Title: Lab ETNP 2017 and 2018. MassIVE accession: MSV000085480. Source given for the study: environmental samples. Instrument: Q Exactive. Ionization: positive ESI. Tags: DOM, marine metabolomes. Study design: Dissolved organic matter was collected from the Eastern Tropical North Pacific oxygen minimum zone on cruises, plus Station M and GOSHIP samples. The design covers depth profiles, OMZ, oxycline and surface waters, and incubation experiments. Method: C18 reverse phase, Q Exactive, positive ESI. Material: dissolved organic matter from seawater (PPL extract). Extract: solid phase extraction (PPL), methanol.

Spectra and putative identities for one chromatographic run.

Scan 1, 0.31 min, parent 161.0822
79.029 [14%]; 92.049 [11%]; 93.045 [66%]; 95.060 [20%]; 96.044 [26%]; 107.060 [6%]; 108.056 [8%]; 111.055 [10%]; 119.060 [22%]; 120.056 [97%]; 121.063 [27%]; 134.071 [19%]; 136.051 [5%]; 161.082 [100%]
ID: The ion is C8H9N4+. (p = 1.00)

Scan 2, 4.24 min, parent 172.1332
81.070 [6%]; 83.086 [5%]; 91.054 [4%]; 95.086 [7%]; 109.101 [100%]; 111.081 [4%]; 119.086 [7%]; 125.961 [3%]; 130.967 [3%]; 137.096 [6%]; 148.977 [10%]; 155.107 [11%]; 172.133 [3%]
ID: Fragments: 155.107 C9H15O2+, 119.086 C9H11+, 109.101 C8H13+, 95.086 C7H11+. The ion is C9H18NO2+. (p = 1.00)

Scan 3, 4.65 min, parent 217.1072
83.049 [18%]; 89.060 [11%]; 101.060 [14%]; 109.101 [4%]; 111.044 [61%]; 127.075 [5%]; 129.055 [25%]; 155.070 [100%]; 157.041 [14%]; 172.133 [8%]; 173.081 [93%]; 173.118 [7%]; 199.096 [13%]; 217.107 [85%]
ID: The ion is C10H17O5+. (p = 0.99)

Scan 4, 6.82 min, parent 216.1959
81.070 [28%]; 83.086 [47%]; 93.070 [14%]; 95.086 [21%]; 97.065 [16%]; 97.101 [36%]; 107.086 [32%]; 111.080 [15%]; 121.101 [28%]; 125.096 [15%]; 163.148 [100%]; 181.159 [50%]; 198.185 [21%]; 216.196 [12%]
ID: The ion is C12H26NO2+. (p = 1.00)

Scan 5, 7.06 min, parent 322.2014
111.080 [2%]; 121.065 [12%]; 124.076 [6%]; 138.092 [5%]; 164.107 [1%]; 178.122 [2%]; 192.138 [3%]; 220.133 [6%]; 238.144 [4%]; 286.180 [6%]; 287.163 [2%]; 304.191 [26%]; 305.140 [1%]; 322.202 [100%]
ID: Assigned ions: 304.191 C18H26NO3+, 286.180 C18H24NO2+, 220.133 C13H18NO2+, 138.092 C8H12NO+, 124.076 C7H10NO+, 121.065 C8H9O+. The ion is C18H28NO4+. (p = 1.00)

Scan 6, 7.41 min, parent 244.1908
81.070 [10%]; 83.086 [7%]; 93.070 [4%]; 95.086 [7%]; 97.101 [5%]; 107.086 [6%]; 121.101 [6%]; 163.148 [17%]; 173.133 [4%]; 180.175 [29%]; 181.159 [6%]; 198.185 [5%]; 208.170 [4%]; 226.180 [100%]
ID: Likely formula C13H25NO3 ([M+H]+, ion C13H26NO3+). (p = 0.99).
Chance of each structure for C13H25NO3 [M+H]+: 21% 13-amino-13-oxotridecanoic acid, NC(=O)CCCCCCCCCCCC(=O)O (in silico); 79% not listed

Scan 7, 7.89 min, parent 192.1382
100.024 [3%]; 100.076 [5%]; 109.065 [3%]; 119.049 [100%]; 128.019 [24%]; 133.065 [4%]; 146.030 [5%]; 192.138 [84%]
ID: The ion is C12H18NO+. (p = 1.00)

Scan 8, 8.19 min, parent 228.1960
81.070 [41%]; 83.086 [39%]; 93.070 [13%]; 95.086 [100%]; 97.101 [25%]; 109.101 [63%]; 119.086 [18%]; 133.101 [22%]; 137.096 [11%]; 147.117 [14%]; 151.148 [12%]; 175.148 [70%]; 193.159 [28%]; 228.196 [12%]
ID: Peaks explained: 193.159 C13H21O+, 175.148 C13H19+, 109.101 C8H13+, 95.086 C7H11+, 83.086 C6H11+, 81.070 C6H9+. The ion is C13H26NO2+. (p = 1.00)

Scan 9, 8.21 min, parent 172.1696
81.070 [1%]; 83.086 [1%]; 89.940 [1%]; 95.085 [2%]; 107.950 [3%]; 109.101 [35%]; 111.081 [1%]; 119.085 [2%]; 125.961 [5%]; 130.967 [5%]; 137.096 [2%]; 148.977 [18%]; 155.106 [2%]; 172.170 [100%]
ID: Peaks explained: 109.101 C8H13+, 95.085 C7H11+. The ion is C10H22NO+. (p = 0.98)

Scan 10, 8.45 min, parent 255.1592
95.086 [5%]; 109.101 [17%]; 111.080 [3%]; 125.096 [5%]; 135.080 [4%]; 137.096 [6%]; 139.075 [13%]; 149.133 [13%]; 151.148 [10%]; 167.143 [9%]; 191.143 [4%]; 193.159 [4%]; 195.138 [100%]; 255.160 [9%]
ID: Fragments: 195.138 C12H19O2+, 167.143 C11H19O+, 151.148 C11H19+, 149.133 C11H17+, 139.075 C8H11O2+, 109.101 C8H13+. The ion is C14H23O4+. (p = 0.99)

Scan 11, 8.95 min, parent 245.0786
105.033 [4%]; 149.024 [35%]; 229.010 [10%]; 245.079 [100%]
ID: Fragments: 149.024 C8H5O3+, 105.033 C7H5O+. [M+Na]+ of C12H14O4: Diethyl phthalate, CCOC(=O)c1ccccc1C(=O)OCC. (p = 0.92).
Chance of each structure for C12H14O4 [M+Na]+: 92% Diethyl phthalate, CCOC(=O)c1ccccc1C(=O)OCC; 8% not listed

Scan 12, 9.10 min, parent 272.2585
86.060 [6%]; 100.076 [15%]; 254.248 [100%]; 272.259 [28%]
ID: Likely formula C16H33NO2 ([M+H]+, ion C16H34NO2+). (p = 0.81).
Chance of each structure for C16H33NO2 [M+H]+: 11% CCCCCCCCCCCCN1CCOC(O)C1 (in silico); 89% not listed

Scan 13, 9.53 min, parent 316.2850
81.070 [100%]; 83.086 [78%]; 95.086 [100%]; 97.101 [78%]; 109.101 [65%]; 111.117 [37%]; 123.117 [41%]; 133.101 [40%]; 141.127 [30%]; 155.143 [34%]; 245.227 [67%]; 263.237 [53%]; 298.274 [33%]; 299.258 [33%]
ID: Fragment formulas: 97.101 C7H13+, 95.086 C7H11+, 83.086 C6H11+, 81.070 C6H9+. The ion is C18H38NO3+. (p = 1.00)

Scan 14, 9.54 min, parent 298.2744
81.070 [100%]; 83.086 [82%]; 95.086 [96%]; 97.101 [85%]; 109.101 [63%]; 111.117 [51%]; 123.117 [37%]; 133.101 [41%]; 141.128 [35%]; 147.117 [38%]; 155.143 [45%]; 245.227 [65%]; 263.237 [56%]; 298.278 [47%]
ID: Fragment formulas: 95.086 C7H11+, 81.070 C6H9+. The ion is C18H36NO2+. Class: Fatty Acyls. (p = 1.00)

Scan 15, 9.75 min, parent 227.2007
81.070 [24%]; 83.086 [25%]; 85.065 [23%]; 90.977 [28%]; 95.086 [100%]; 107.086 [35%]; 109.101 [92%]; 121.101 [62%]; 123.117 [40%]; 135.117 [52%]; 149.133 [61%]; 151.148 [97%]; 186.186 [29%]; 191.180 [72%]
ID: Main product ions: 191.180 C14H23+, 151.148 C11H19+, 109.101 C8H13+, 95.086 C7H11+. Likely formula C14H26O2 ([M+H]+, ion C14H27O2+). (p = 0.94)

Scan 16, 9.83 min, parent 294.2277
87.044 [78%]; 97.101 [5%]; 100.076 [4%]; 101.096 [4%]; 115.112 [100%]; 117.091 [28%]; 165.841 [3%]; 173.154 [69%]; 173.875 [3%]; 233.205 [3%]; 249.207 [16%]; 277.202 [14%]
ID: Likely formula C14H28O5 ([M+NH4]+, ion C14H32NO5+). (p = 0.98).
Chance of each structure for C14H28O5 [M+NH4]+: 9% 2-[2-(2-butoxypropoxy)propoxy]propyl formate, CCCCOC(C)COC(C)COC(C)COC=O; 7% CCCCOCC(C)OCC(C)OCC(C)OC=O (in silico); 3% CCCCOCCCOCCCOCCCOC=O (in silico); 3% 2-[2-(2-butan-2-yloxypropoxy)propoxy]propyl formate, CCC(C)OC(C)COC(C)COC(C)COC=O; 78% not listed

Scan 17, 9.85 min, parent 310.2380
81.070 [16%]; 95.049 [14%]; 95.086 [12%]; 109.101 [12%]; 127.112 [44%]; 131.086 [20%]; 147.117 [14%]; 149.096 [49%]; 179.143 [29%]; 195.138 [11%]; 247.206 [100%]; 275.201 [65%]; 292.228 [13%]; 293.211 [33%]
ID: The ion is C18H32NO3+. (p = 1.00)

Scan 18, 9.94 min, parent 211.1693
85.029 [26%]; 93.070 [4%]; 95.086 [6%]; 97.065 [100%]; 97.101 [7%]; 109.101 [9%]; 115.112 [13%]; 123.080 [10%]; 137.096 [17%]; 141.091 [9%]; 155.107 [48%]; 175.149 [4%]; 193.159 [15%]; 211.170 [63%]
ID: The ion is C13H23O2+. (p = 1.00)

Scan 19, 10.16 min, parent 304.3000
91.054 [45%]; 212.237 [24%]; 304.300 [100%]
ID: The ion is C21H38N+. (p = 1.00)

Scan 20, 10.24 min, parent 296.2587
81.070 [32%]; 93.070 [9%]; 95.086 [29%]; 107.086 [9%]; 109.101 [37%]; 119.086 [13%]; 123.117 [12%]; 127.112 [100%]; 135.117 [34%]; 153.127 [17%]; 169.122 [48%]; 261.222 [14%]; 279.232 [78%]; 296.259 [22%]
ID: The ion is C18H34NO2+. (p = 0.98)

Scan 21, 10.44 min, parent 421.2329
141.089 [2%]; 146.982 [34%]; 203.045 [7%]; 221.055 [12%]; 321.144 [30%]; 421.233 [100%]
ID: Likely formula C18H39O7P ([M+Na]+, ion C18H39NaO7P+). (p = 1.00).
Chance of each structure for C18H39O7P [M+Na]+: 17% Tri(butoxyethyl)phosphate, CCCCOCCOP(=O)(OCCOCCCC)OCCOCCCC; 83% not listed

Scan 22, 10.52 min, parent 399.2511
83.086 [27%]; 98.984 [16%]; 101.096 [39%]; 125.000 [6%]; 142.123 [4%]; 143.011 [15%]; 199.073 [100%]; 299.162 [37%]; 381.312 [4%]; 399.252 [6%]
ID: [M+H]+, C18H39O7P, O=P(OCCOCCCC)(OCCOCCCC)OCCOCCCC, Tri(butoxyethyl)phosphate [level 2]

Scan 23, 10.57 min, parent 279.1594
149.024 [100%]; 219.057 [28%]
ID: Likely formula C16H22O4 ([M+H]+, ion C16H23O4+). (p = 0.90).
Chance of each structure for C16H22O4 [M+H]+: 30% Diisobutyl phthalate, CC(C)COC(=O)c1ccccc1C(=O)OCC(C)C; 8% Dibutyl phthalate, CCCCOC(=O)c1ccccc1C(=O)OCCCC; 4% MEHP, CCCCC(CC)COC(=O)c1ccccc1C(=O)O; 4% Octyl hydrogen phthalate, CCCCCCCCOC(=O)c1ccccc1C(=O)O; 54% not listed

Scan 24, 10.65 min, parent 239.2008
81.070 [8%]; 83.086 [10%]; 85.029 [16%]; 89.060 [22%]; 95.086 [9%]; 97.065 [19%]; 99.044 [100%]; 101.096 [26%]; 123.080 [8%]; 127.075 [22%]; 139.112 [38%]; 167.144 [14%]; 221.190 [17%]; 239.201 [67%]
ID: Assigned ions: 139.112 C9H15O+, 127.075 C7H11O2+, 101.096 C6H13O+, 99.044 C5H7O2+. The ion is C15H27O2+. (p = 1.00)

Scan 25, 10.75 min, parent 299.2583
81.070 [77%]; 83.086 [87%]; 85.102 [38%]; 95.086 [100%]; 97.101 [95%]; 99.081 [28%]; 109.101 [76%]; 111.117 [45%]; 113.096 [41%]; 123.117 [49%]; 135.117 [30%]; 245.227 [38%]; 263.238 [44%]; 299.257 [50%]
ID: The ion is C18H35O3+. (p = 1.00)

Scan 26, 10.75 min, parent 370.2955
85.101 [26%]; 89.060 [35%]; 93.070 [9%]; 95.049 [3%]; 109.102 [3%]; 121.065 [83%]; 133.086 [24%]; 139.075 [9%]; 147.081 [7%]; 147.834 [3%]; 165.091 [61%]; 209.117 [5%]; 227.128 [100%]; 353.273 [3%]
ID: Likely formula C21H36O4 ([M+NH4]+, ion C21H40NO4+). (p = 0.99).
Chance of each structure for C21H36O4 [M+NH4]+: 29% CCCCCCC(C)(C)c1ccc(OCCOCCOCCO)cc1; 71% not listed

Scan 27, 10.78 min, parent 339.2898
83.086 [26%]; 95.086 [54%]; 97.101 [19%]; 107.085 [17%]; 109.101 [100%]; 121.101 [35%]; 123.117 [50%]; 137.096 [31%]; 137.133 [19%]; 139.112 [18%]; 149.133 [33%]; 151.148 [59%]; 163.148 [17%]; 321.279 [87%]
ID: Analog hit: FA 18:2 | [M+H]+ | delta +58.0419 | +C3H6O. Likely C21H38O3, observed as [M+H]+. The formula is firmer than the structure.

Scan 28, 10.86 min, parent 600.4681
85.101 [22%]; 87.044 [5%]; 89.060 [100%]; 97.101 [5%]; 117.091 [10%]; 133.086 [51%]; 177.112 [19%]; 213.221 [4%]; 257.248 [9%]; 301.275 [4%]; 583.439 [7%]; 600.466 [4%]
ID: Likely formula C30H62O10 ([M+NH4]+, ion C30H66NO10+). (p = 0.96).
Chance of each structure for C30H62O10 [M+NH4]+: 51% CCCCCCCCCCOCC(C)OCC(C)OCCOCCOCCOCCOCCOCCOCCO; 3% Polidocanol, CCCCCCCCCCCCOCCOCCOCCOCCOCCOCCOCCOCCOCCO; 46% not listed

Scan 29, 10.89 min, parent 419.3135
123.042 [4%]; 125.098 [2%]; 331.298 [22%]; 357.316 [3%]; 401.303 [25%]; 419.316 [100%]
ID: The ion is C24H44NaO4+. (p = 0.95).
Chance of each structure for C24H44O4 [M+Na]+: 7% Rickiol E2, CC(O)CC1CC(O)CCCCCCCCCCCCCCCC=CC(=O)O1; 4% Rickiol E, CC(O)CC(O)CC1CCCCCCCCCCCCCCCC=CC(=O)O1; 89% not listed

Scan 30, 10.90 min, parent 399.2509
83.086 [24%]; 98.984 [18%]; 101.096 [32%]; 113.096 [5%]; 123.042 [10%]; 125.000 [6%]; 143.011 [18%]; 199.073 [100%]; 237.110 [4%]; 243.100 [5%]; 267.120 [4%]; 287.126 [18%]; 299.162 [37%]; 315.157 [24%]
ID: Tentative: Tri(butoxyethyl)phosphate (C18H39O7P, [M+H]+), C(CC)COCCOP(=O)(OCCOCCCC)OCCOCCCC, or a close isomer.
